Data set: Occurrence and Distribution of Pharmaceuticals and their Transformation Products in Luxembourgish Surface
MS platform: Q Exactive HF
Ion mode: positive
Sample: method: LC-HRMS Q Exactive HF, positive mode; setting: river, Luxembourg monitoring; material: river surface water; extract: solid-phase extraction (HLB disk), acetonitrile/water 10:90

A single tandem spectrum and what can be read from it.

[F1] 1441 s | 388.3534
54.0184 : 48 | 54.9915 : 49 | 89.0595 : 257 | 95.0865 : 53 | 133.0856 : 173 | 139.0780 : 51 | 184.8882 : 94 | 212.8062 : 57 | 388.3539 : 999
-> Unknown.
